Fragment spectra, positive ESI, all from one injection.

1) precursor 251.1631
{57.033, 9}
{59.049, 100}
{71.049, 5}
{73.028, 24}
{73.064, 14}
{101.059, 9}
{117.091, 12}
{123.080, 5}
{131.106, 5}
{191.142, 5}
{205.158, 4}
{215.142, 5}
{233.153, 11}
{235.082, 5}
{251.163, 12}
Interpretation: The ion is C15H23O3+. Retention time: 417 s.

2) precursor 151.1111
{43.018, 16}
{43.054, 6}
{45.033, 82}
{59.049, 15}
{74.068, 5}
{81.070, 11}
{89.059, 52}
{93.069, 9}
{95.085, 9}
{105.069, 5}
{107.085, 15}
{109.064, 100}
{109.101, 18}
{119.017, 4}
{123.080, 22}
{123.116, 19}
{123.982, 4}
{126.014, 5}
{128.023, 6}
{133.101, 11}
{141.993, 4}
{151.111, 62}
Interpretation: The ion is C10H15O+. Retention time: 418 s.

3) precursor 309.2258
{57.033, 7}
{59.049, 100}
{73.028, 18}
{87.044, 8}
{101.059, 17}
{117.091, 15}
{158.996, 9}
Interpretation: Likely formula C15H32O6 ([M+H]+, ion C15H33O6+). Class: Organooxygen compounds. Retention time: 418 s.

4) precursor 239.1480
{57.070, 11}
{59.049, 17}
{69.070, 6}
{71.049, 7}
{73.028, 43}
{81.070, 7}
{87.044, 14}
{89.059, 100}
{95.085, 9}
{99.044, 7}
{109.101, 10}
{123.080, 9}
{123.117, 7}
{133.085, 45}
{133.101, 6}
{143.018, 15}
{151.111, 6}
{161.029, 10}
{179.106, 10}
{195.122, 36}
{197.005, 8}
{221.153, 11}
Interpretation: The ion is C10H23O6+. Class: Organooxygen compounds. Possibly formed in the source. Retention time: 418 s.

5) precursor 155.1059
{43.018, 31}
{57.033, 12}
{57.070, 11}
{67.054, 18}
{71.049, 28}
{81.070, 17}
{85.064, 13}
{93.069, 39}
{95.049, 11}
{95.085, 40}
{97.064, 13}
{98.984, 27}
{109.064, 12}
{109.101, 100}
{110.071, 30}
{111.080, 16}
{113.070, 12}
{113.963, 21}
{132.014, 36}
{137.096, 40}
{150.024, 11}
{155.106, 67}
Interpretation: The ion is C9H15O2+. Retention time: 418 s.

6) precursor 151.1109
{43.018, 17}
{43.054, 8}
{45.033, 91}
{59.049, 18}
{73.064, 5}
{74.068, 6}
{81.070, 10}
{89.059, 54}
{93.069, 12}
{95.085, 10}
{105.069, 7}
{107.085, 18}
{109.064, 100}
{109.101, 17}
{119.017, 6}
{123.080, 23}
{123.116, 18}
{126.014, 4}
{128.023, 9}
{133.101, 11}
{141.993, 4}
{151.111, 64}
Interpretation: The ion is C10H15O+. Retention time: 418 s.

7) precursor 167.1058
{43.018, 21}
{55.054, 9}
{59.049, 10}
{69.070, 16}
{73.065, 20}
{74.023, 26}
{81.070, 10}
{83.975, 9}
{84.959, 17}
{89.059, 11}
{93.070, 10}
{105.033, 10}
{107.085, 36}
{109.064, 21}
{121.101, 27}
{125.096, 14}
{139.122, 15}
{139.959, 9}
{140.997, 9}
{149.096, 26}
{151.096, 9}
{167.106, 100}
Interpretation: The ion is C10H15O2+. Retention time: 418 s.

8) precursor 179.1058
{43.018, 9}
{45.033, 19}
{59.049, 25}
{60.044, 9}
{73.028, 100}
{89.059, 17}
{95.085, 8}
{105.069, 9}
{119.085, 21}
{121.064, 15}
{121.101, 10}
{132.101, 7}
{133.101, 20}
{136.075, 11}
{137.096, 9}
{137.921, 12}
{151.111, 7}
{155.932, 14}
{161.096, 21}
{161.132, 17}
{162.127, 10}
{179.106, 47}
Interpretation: The ion is C11H15O2+. Retention time: 419 s.

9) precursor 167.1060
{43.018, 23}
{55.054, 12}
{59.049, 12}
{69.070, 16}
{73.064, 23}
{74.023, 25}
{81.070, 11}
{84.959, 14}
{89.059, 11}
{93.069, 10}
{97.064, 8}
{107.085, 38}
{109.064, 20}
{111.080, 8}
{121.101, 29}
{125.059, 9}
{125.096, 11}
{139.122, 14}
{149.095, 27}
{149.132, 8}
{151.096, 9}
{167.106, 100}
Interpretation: The ion is C10H15O2+. Retention time: 419 s.

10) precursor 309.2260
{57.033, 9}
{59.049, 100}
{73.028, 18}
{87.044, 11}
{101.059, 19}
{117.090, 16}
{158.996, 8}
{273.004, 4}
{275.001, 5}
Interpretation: Likely formula C15H32O6 ([M+H]+, ion C15H33O6+). Retention time: 419 s.

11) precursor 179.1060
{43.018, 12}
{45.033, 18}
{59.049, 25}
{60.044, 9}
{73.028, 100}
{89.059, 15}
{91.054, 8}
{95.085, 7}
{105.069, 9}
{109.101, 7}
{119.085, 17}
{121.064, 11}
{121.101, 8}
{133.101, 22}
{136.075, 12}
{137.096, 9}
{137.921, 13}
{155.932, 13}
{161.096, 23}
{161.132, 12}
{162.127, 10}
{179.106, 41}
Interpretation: The ion is C11H15O2+. Retention time: 419 s.

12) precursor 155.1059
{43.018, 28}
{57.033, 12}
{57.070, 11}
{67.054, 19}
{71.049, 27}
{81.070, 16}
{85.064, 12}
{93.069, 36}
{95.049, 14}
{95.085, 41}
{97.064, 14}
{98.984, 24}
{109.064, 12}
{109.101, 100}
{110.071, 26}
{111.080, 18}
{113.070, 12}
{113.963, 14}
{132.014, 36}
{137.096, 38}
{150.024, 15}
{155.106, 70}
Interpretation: The ion is C9H15O2+. Retention time: 420 s.

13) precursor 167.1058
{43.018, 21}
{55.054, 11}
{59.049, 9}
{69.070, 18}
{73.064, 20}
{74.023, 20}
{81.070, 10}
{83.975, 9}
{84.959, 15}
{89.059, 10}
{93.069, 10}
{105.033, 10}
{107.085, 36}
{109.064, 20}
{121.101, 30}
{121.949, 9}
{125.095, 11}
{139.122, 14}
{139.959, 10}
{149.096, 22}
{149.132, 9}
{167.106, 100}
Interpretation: The ion is C10H15O2+. Retention time: 420 s.

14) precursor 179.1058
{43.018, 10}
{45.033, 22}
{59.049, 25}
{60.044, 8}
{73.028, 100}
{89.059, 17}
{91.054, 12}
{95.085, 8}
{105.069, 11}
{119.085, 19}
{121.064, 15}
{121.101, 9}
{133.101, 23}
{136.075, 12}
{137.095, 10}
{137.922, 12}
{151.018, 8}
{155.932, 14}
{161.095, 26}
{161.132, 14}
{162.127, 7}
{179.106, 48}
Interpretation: The ion is C11H15O2+. Retention time: 420 s.

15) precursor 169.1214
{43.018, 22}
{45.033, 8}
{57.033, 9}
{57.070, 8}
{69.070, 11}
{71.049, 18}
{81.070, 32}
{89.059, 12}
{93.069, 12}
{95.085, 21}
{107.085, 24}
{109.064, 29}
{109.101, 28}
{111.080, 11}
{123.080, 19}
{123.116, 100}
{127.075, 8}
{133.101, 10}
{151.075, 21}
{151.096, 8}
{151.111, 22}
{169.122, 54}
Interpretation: Likely formula C10H16O2 ([M+H]+, ion C10H17O2+). Retention time: 420 s.
Chance of each structure for C10H16O2 [M+H]+: diosphenol, CC1=C(O)C(=O)C(C(C)C)CC1, p=0.05; Geranic acid, CC(C)=CCCC(C)=CC(=O)O, p=0.05; Massoia lactone, CCCCCC1CC=CC(=O)O1, p=0.04; not listed, p=0.86

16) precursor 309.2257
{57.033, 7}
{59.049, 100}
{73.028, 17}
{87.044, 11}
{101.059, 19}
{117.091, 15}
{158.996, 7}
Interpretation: Likely formula C15H32O6 ([M+H]+, ion C15H33O6+). Class: Organooxygen compounds. Retention time: 420 s.

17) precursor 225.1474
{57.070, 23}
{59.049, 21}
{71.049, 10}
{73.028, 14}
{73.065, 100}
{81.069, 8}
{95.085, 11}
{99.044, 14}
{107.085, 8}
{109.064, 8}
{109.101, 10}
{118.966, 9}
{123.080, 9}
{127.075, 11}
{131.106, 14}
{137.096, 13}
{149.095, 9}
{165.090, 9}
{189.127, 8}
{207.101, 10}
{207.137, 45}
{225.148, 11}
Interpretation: The ion is C13H21O3+. Retention time: 420 s.

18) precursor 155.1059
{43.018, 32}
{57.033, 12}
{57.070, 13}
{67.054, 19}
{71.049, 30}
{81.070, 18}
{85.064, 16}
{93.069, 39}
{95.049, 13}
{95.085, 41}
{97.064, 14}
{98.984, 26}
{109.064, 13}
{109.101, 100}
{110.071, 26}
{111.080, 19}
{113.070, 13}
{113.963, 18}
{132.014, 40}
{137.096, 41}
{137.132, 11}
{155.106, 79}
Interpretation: The ion is C9H15O2+. Retention time: 421 s.

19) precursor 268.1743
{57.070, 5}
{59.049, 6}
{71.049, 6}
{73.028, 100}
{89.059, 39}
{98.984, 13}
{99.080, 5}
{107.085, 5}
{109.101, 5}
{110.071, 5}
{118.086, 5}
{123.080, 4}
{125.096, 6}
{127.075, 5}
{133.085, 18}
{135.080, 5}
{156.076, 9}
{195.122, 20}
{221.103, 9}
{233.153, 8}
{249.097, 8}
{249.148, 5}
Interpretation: Likely formula C11H22O6 ([M+NH4]+, ion C11H26NO6+). Retention time: 421 s.

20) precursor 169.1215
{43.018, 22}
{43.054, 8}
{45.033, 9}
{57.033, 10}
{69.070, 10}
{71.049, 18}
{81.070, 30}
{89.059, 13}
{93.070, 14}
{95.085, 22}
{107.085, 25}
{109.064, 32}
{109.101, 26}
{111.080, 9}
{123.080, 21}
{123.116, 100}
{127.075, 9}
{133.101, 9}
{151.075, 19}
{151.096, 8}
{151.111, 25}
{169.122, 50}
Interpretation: Likely formula C10H16O2 ([M+H]+, ion C10H17O2+). Retention time: 421 s.
Chance of each structure for C10H16O2 [M+H]+: diosphenol, CC1=C(O)C(=O)C(C(C)C)CC1, p=0.05; Geranic acid, CC(C)=CCCC(C)=CC(=O)O, p=0.05; Massoia lactone, CCCCCC1CC=CC(=O)O1, p=0.04; not listed, p=0.86

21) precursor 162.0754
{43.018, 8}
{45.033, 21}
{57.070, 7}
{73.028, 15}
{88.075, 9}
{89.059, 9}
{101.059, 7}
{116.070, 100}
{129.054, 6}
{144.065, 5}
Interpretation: Likely formula C6H11NO4 ([M+H]+, ion C6H12NO4+). Class: Carboxylic acids and derivatives. Retention time: 421 s.

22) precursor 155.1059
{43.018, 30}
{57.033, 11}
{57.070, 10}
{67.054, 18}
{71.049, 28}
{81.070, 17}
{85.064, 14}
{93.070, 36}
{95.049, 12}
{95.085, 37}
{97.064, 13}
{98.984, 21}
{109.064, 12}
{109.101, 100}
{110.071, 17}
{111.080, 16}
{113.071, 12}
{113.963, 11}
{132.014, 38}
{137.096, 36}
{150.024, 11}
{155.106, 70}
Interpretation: Likely formula C9H14O2 ([M+H]+, ion C9H15O2+). Retention time: 422 s.

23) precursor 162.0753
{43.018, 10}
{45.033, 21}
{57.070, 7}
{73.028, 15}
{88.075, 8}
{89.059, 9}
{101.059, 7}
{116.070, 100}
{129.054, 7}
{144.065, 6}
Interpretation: Likely formula C6H11NO4 ([M+H]+, ion C6H12NO4+). Class: Carboxylic acids and derivatives. Retention time: 422 s.

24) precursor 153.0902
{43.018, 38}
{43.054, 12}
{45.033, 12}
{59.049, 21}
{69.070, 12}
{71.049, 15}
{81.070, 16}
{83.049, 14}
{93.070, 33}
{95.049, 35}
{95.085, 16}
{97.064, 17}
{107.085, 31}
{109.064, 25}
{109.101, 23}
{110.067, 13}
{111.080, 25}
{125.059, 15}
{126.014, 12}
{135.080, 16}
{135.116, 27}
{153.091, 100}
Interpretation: Likely formula C9H12O2 ([M+H]+, ion C9H13O2+). Retention time: 422 s.

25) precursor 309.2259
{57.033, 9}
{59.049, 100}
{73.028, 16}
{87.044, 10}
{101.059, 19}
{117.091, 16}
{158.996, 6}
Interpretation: Likely formula C15H32O6 ([M+H]+, ion C15H33O6+). Class: Organooxygen compounds. Retention time: 423 s.

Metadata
Organism: Archangium primigenium
Instrument: Orbitrap Fusion
Method: Orbitrap Fusion
Dataset: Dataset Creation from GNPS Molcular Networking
